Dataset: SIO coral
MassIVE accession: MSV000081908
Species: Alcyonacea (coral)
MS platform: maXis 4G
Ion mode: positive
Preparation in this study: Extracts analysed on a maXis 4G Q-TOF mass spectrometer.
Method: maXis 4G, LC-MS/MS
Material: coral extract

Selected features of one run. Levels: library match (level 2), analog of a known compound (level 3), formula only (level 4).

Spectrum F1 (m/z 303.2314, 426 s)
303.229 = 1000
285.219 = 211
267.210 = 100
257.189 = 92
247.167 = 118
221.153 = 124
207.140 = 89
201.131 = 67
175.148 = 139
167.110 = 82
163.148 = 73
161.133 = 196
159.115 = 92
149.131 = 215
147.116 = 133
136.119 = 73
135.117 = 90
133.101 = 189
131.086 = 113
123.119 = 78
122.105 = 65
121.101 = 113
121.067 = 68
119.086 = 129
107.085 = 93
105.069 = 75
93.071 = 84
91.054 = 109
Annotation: The ion is C20H31O2+. Confidence 1.00.
Annotated peaks: 303.229: C20H31O2+ (precursor) | 285.219: C20H29O+ (H2O lost) | 267.210: C20H27+ (2 H2O lost) | 257.189: C18H25O+ (C2H6O lost) | 221.153: C14H21O2+ (C6H10 lost) | 175.148: C13H19+ (C7H12O2 lost) | 163.148: C12H19+ (C8H12O2 lost) | 161.133: C12H17+ (C8H14O2 lost) | 149.131: C11H17+ (C9H14O2 lost) | 147.116: C11H15+ (C9H16O2 lost) | 135.117: C10H15+ (C10H16O2 lost) | 133.101: C10H13+ (C10H18O2 lost) | 121.101: C9H13+ (C11H18O2 lost) | 107.085: C8H11+ (C12H20O2 lost) | 105.069: C8H9+ (C12H22O2 lost) | 91.054: C7H7+

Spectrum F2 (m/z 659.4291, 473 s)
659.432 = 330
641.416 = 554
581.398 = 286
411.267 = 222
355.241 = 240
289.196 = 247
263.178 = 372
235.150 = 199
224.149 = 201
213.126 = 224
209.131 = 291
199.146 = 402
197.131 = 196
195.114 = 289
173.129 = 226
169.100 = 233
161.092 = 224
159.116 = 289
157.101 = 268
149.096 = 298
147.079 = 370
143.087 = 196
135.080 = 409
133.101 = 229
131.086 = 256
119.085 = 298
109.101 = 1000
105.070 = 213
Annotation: Level 3: C42H58O6 | [M+H]+ | Fucoxanthin or isomer | CC(=O)OC1CC(C)(C)C(=C=CC(C)=CC=CC(C)=CC=CC=C(C)C=CC=C(C)C(=O)CC23OC2(C)CC(O)CC3(C)C)C(C)(O)C1.
Annotated peaks: 659.432: C42H59O6+ (precursor) | 581.398: C40H53O3+ (C2H6O3 lost) | 411.267: C30H35O+ | 355.241: C27H31+ | 263.178: C20H23+ | 213.126: C15H17O+ | 209.131: C16H17+ | 199.146: C15H19+ | 197.131: C15H17+ | 157.101: C12H13+ | 149.096: C10H13O+ | 147.079: C10H11O+ | 135.080: C9H11O+ | 133.101: C10H13+ | 119.085: C9H11+ | 109.101: C8H13+

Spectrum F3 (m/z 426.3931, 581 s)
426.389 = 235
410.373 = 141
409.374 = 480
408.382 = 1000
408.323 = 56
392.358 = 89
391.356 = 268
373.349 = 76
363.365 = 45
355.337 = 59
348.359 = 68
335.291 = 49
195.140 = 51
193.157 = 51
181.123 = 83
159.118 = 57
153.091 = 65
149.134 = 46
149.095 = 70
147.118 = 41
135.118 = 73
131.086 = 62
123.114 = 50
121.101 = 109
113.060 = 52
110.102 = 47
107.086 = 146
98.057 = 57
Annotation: The ion is C26H52NO3+. Confidence 0.99.
Annotated peaks: 426.389: C26H52NO3+ (precursor) | 408.382: C26H50NO2+ (H2O lost) | 391.356: C26H47O2+ (H2O + NH3 lost) | 193.157: C13H21O+ | 181.123: C11H17O2+ | 153.091: C9H13O2+ | 149.095: C10H13O+ | 121.101: C9H13+ | 113.060: C6H9O2+ | 107.086: C8H11+

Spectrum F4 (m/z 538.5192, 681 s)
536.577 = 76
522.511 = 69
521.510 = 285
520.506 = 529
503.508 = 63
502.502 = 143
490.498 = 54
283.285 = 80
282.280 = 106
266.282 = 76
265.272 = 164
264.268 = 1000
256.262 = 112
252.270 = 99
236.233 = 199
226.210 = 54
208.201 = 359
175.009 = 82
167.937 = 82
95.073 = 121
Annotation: Level 3: Cer 18:1;O2/16:0 | C34H67NO3 | [M+H]+.
Annotated peaks: 520.506: C34H66NO2+ (H2O lost) | 490.498: C33H64NO+ (CH4O2 lost) | 282.280: C18H36NO+ | 266.282: C18H36N+ | 264.268: C18H34N+ | 256.262: C16H34NO+
